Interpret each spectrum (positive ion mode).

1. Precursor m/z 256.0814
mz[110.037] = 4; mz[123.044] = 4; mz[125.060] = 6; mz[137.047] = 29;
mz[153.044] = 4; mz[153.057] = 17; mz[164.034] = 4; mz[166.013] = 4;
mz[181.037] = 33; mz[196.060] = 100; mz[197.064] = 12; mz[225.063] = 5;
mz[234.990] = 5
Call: Likely formula C11H13NO6 ([M+H]+, ion C11H14NO6+). (p = 0.98). RT 2.4 min.
Fragment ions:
  m/z 196.060 C9H10NO4+ (loss of C2H4O2)
  m/z 181.037 C8H7NO4+•
  m/z 166.013 C7H4NO4+ (loss of C4H10O2)
  m/z 164.034 C8H6NO3+ (loss of C3H8O3)
  m/z 137.047 C7H7NO2+•
  m/z 125.060 C7H9O2+
  m/z 123.044 C7H7O2+

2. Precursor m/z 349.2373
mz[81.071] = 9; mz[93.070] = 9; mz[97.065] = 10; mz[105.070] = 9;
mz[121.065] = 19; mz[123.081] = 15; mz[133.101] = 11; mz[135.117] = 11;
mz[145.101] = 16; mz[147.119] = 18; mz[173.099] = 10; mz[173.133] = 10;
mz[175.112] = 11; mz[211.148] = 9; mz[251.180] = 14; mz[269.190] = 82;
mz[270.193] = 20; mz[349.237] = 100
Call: Likely formula C21H32O4 ([M+H]+, ion C21H33O4+). Likely class: Steroids and steroid derivatives. (p = 0.95). RT 2.5 min.
Fragment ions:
  m/z 349.237 C21H33O4+ (precursor)
  m/z 269.190 C19H25O+ (loss of C2H8O3)
  m/z 251.180 C19H23+ (loss of C2H10O4)
  m/z 175.112 C12H15O+
  m/z 173.133 C13H17+
  m/z 145.101 C11H13+
  m/z 135.117 C10H15+
  m/z 133.101 C10H13+
  m/z 123.081 C8H11O+
  m/z 121.065 C8H9O+
  m/z 105.070 C8H9+
  m/z 97.065 C6H9O+
  m/z 93.070 C7H9+
  m/z 81.071 C6H9+
Structure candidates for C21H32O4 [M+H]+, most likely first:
  CC(O)C1(O)CCC2C3CCC4=CC(=O)CCC4(C)C3C(O)CC21C, p=16%
  none of these, p=84%

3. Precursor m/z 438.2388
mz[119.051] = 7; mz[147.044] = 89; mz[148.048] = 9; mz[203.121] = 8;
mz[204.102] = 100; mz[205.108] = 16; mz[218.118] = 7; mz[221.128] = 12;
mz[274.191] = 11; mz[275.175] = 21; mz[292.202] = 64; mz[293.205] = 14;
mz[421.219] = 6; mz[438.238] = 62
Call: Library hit: Dicoumaroyl Spermidine; C25H31N3O4; [M+H]+; O=C(C=Cc1ccc(O)cc1)NCCCCNCCCNC(=O)C=Cc1ccc(O)cc1. Class: Benzenoids / Benzene and substituted derivatives. RT 2.6 min.
Fragment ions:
  m/z 438.238 C25H32N3O4+ (precursor)
  m/z 292.202 C16H26N3O2+
  m/z 275.175 C16H23N2O2+
  m/z 221.128 C12H17N2O2+ from *NCCCNC(=O)C=Cc1ccc(O)cc1
  m/z 204.102 C12H14NO2+ from *CCCNC(=O)C=Cc1ccc(O)cc1
  m/z 147.044 C9H7O2+ coumaroyl acylium

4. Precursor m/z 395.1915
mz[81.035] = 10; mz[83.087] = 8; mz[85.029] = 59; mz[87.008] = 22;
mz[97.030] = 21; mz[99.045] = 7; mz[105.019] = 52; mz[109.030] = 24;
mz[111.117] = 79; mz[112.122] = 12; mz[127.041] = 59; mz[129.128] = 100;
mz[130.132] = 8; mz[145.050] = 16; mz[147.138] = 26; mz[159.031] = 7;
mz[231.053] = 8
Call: Likely formula C17H30O10 ([M+H]+, ion C17H31O10+). Likely class: Fatty Acyls. (p = 0.97). RT 2.6 min.
Fragment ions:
  m/z 147.138 C8H19O2+
  m/z 145.050 C6H9O4+
  m/z 129.128 C8H17O+
  m/z 111.117 C8H15+
  m/z 105.019 C3H5O4+
  m/z 99.045 C5H7O2+
  m/z 87.008 C3H3O3+
  m/z 85.029 C4H5O2+

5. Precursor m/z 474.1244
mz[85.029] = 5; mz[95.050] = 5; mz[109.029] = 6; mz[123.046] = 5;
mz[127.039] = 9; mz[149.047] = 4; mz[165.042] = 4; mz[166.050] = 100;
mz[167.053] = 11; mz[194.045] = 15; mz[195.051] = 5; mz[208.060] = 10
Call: The ion is C19H24NO13+. Likely class: Organooxygen compounds. (p = 0.99). RT 2.7 min.
Fragment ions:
  m/z 208.060 C10H10NO4+
  m/z 195.051 C6H11O7+
  m/z 194.045 C9H8NO4+
  m/z 166.050 C8H8NO3+
  m/z 127.039 C6H7O3+
  m/z 109.029 C6H5O2+
  m/z 95.050 C6H7O+
  m/z 85.029 C4H5O2+

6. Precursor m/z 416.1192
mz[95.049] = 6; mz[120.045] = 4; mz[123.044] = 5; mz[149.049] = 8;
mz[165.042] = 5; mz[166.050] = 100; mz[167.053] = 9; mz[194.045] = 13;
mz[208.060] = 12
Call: Likely formula C17H21NO11 ([M+H]+, ion C17H22NO11+). (p = 0.94). RT 2.8 min.
Fragment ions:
  m/z 208.060 C10H10NO4+
  m/z 194.045 C9H8NO4+
  m/z 166.050 C8H8NO3+
  m/z 123.044 C7H7O2+
  m/z 120.045 C7H6NO+
  m/z 95.049 C6H7O+

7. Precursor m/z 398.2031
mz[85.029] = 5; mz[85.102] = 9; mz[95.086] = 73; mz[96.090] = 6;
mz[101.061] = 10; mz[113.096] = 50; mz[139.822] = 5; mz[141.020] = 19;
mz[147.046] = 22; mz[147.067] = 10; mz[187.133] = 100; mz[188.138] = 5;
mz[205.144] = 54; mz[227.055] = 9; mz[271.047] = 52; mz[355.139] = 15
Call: Likely formula C16H28O10 ([M+NH4]+, ion C16H32NO10+). Likely class: Fatty Acyls. (p = 0.96). RT 2.9 min.
Fragment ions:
  m/z 205.144 C10H21O4+
  m/z 187.133 C10H19O3+
  m/z 113.096 C7H13O+
  m/z 101.061 C5H9O2+
  m/z 95.086 C7H11+
  m/z 85.102 C6H13+
  m/z 85.029 C4H5O2+

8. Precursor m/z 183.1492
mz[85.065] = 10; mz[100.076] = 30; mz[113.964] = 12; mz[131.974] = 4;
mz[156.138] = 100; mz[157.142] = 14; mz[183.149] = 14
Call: Likely formula C10H18N2O ([M+H]+, ion C10H19N2O+). (p = 0.99). RT 2.9 min.
Fragment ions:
  m/z 183.149 C10H19N2O+ (precursor)
  m/z 156.138 C9H18NO+ (loss of HCN)
  m/z 100.076 C5H10NO+ (loss of C5H9N)
  m/z 85.065 C5H9O+ (loss of C5H10N2)

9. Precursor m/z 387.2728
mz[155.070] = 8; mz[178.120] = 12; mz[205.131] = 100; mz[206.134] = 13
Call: The ion is C20H36N4NaO2+. (p = 0.98). RT 2.9 min.
Fragment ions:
  m/z 205.131 C10H18N2NaO+
  m/z 178.120 C9H17NNaO+

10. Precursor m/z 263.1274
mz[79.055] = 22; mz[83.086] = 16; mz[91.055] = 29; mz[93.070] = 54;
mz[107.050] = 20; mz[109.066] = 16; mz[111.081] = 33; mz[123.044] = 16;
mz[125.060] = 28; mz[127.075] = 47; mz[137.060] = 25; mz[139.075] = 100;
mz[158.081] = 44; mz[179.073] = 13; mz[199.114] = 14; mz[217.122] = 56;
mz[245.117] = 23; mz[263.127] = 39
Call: The ion is C15H19O4+. (p = 1.00). RT 3.0 min.
Fragment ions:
  m/z 263.127 C15H19O4+ (precursor)
  m/z 245.117 C15H17O3+ (loss of H2O)
  m/z 217.122 C14H17O2+ (loss of CH2O2)
  m/z 139.075 C8H11O2+
  m/z 137.060 C8H9O2+
  m/z 127.075 C7H11O2+
  m/z 125.060 C7H9O2+
  m/z 123.044 C7H7O2+
  m/z 111.081 C7H11O+
  m/z 107.050 C7H7O+
  m/z 93.070 C7H9+
  m/z 91.055 C7H7+
  m/z 83.086 C6H11+
  m/z 79.055 C6H7+

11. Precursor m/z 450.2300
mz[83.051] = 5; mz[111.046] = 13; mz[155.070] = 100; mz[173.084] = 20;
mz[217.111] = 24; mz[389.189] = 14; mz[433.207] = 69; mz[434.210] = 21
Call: Level 4: C23H33FN3O3P | [M+H]+. RT 3.0 min.
Fragment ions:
  m/z 433.207 C23H31FN2O3P+ (loss of NH3)
  m/z 389.189 C20H28N3O3P+•

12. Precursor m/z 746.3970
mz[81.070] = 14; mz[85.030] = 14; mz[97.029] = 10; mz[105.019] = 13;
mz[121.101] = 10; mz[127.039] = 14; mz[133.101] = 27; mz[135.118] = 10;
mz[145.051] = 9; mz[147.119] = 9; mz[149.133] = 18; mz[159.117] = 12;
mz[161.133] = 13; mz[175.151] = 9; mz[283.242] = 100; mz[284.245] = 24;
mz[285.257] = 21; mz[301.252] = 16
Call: Likely formula C36H56O15 ([M+NH4]+, ion C36H60NO15+). Likely class: Steroids and steroid derivatives. (p = 0.96). RT 3.1 min.
Fragment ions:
  m/z 283.242 C21H31+
  m/z 161.133 C12H17+
  m/z 159.117 C12H15+
  m/z 149.133 C11H17+
  m/z 133.101 C10H13+
  m/z 127.039 C6H7O3+
  m/z 121.101 C9H13+
  m/z 105.019 C3H5O4+
  m/z 97.029 C5H5O2+
  m/z 81.070 C6H9+

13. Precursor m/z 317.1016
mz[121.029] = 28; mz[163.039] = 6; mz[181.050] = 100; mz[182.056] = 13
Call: Likely formula C17H16O6 ([M+H]+, ion C17H17O6+). (p = 0.99). RT 3.1 min.
Fragment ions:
  m/z 181.050 C9H9O4+
  m/z 163.039 C9H7O3+
  m/z 121.029 C7H5O2+
Structure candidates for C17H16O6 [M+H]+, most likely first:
  COc1cc(O)c(C(=O)CC(=O)c2ccc(O)cc2)c(OC)c1, p=12%
  none of these, p=88%

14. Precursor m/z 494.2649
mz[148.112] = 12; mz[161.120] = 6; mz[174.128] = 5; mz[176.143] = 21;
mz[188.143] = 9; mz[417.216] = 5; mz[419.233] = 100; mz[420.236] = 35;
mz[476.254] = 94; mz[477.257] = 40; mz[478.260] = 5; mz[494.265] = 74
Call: [M+H]+, C28H35N3O5, CN1C(=O)C23CC4C1(CN2CCC3(C)O)CC1(C(=O)Nc2c1ccc1c2OC=CC(C)(C)O1)C4(C)C, Paraherquamide [level 2]. Compound class: Organoheterocyclic compounds / Azaspirodecane derivatives. RT 3.2 min.
Fragment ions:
  m/z 494.265 C28H36N3O5+ (precursor)
  m/z 476.254 C28H34N3O4+ (loss of H2O)
  m/z 419.233 C26H31N2O3+ (loss of C2H5NO2)
  m/z 188.143 C13H18N+
  m/z 176.143 C12H18N+
  m/z 174.128 C12H16N+
  m/z 148.112 C10H14N+

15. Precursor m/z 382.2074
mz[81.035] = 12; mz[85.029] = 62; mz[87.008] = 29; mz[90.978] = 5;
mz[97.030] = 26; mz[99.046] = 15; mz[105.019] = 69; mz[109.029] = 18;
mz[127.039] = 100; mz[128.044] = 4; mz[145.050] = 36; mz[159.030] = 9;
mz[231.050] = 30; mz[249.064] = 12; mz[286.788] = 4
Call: Likely formula C16H28O9 ([M+NH4]+, ion C16H32NO9+). Likely class: Fatty Acyls. (p = 0.99). RT 3.2 min.
Fragment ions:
  m/z 145.050 C6H9O4+
  m/z 127.039 C6H7O3+
  m/z 109.029 C6H5O2+
  m/z 105.019 C3H5O4+
  m/z 87.008 C3H3O3+
  m/z 85.029 C4H5O2+

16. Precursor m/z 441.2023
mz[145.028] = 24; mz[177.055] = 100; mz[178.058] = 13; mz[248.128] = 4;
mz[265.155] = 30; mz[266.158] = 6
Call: Putatively Diferuloyl putrescine (C24H28N2O6, [M+H]+): COc1cc(C=CC(=O)NCCCCNC(=O)C=Cc2ccc(O)c(OC)c2)ccc1O. Belongs to Benzenoids / Phenols. RT 3.2 min.
Fragment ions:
  m/z 265.155 C14H21N2O3+ from *NCCCCNC(=O)C=Cc1ccc(O)c(OC)c1
  m/z 248.128 C14H18NO3+ from *CCCCNC(=O)C=Cc1ccc(O)c(OC)c1
  m/z 177.055 C10H9O3+ feruloyl acylium
  m/z 145.028 C9H5O2+

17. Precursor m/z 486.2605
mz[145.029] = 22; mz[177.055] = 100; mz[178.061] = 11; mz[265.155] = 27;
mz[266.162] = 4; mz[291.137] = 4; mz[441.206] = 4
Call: Unassigned. RT 3.3 min.

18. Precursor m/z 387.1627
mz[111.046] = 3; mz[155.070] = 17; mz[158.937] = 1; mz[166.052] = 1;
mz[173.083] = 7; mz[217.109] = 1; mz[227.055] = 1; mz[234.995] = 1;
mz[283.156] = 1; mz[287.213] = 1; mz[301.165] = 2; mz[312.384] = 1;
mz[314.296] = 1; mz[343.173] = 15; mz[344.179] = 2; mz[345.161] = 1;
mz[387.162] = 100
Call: Likely formula C16H28O9 ([M+Na]+, ion C16H28NaO9+). This ion alone may not settle the call. (p = 0.92). RT 3.3 min.
Fragment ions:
  m/z 387.162 C16H28NaO9+ (precursor)
  m/z 343.173 C15H28NaO7+ (loss of CO2)
  m/z 301.165 C15H25O6+ (loss of CH3NaO3)
  m/z 283.156 C15H23O5+
  m/z 155.070 C8H11O3+

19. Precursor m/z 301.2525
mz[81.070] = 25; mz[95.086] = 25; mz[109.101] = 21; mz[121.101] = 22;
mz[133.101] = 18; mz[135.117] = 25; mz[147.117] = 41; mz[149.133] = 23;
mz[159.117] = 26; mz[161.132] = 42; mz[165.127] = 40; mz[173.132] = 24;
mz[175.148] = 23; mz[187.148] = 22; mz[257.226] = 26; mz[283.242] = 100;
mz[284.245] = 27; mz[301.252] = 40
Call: The ion is C21H33O+. (p = 1.00). RT 3.3 min.
Fragment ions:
  m/z 301.252 C21H33O+ (precursor)
  m/z 283.242 C21H31+ (loss of H2O)
  m/z 257.226 C19H29+ (loss of C2H4O)
  m/z 187.148 C14H19+
  m/z 175.148 C13H19+
  m/z 173.132 C13H17+
  m/z 165.127 C11H17O+
  m/z 161.132 C12H17+
  m/z 159.117 C12H15+
  m/z 149.133 C11H17+
  m/z 147.117 C11H15+
  m/z 135.117 C10H15+
  m/z 133.101 C10H13+
  m/z 121.101 C9H13+
  m/z 109.101 C8H13+
  m/z 95.086 C7H11+
  m/z 81.070 C6H9+

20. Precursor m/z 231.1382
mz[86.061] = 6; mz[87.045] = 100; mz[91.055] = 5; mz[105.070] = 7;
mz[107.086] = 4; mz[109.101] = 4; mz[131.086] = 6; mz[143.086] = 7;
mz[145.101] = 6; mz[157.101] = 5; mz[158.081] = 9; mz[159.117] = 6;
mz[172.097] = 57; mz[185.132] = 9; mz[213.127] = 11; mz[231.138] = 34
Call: The ion is C15H19O2+. (p = 1.00). RT 3.3 min.
Fragment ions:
  m/z 231.138 C15H19O2+ (precursor)
  m/z 213.127 C15H17O+ (loss of H2O)
  m/z 185.132 C14H17+ (loss of CH2O2)
  m/z 159.117 C12H15+ (loss of C3H4O2)
  m/z 157.101 C12H13+ (loss of C3H6O2)
  m/z 145.101 C11H13+ (loss of C4H6O2)
  m/z 143.086 C11H11+ (loss of C4H8O2)
  m/z 131.086 C10H11+
  m/z 109.101 C8H13+
  m/z 107.086 C8H11+
  m/z 105.070 C8H9+
  m/z 91.055 C7H7+
  m/z 87.045 C4H7O2+
Structure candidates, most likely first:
  Dehydrocostus lactone, C=C1C(=O)OC2C1CCC(=C)C1CCC(=C)C12 as [M+H]+, p=8%
  Atractylenolide III, C=C1CCCC2(C)CC3(O)OC(=O)C(C)=C3CC12 as [M+H-H2O]+, p=4%
  C=C1C(=O)OC2C1CCC1(C)C3CC3C(=C)C21 as [M+H]+, p=3%
  none of these, p=85%

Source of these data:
Organism: Zea mays
Instrument: Q-Exactive
Method: Q-Exactive LC-MS/MS
Study: 3D-Maize I
Tags: Maize, Metabolomics, LC-MS/MS
Repository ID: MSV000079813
